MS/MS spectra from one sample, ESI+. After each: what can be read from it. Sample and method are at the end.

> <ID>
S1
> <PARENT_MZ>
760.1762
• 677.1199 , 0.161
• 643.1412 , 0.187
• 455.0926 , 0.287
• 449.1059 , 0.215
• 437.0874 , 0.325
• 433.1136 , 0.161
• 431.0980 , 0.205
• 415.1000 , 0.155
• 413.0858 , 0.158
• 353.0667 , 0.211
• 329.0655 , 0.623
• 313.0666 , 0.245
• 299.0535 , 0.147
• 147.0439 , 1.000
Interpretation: No confident match or formula. tR 240 s.

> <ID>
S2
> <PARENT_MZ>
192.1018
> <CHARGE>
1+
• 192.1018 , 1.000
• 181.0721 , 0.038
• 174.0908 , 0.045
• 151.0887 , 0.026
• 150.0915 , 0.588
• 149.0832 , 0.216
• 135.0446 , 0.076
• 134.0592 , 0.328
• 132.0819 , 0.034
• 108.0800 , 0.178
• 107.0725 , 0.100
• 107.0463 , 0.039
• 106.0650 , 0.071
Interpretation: Fragment formulas: 150.0915 C9H12NO+, 134.0592 C8H8NO+, 108.0800 C7H10N+. Ion formula C11H14NO2+; adduct and structure open. (p = 1.00). tR 164 s.

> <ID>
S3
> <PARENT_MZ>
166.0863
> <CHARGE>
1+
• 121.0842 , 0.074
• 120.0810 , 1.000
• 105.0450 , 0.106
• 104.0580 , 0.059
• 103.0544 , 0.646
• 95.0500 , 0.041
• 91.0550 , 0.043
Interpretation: The precursor loses CH2O2 (formic acid (or H2O + CO)) to 120.0810, C2H5NO2 (glycine) to 91.0550. Marker ions: 120.0810 phenylalanine immonium, 91.0550 benzyl/tropylium. Level 2: Phenylalanine | C9H11NO2 | [M+H]+ | NC(Cc1ccccc1)C(=O)O. tR 30 s.

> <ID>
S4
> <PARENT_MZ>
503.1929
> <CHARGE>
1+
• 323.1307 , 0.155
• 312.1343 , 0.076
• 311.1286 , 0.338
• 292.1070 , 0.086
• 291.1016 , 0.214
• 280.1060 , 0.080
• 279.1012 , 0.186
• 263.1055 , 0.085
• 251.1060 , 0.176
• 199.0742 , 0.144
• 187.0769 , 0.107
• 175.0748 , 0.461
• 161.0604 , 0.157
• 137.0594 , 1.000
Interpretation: Fragments: 311.1286 C19H19O4+, 291.1016 C19H15O3+, 175.0748 C11H11O2+, 137.0594 C8H9O2+. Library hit: Dehydrodiconiferyl alcohol 4-O-beta-D-glucopyranoside; C26H32O11; [M+H-H2O]+; COc1cc(C2Oc3c(OC)cc(C=CCO)cc3C2CO)ccc1OC1OC(CO)C(O)C(O)C1O. Isomers are not excluded. tR 243 s.

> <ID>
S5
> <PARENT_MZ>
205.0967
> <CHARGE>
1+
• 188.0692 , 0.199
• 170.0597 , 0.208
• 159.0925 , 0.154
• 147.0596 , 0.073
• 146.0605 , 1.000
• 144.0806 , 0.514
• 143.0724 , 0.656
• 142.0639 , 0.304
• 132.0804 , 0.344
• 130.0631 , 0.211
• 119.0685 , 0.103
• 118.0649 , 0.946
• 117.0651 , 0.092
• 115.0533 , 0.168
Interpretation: Fragment formulas: 146.0605 C9H8NO+, 144.0806 C10H10N+, 132.0804 C9H10N+, 118.0649 C8H8N+. Level 2: Tryptophan | C11H12N2O2 | [M+H]+ | NC(Cc1c[nH]c2ccccc12)C(=O)O. tR 55 s.

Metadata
Source given for the study: food metagenome
MS platform: maXis
Preparation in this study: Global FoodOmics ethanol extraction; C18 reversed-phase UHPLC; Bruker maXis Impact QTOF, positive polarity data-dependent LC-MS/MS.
Sample: material: lemon cucumber; food type: Cucumber_raw; extract: ethanol; method: C18 RP-UHPLC, positive mode, Bruker maXis Impact; setting: food
Study: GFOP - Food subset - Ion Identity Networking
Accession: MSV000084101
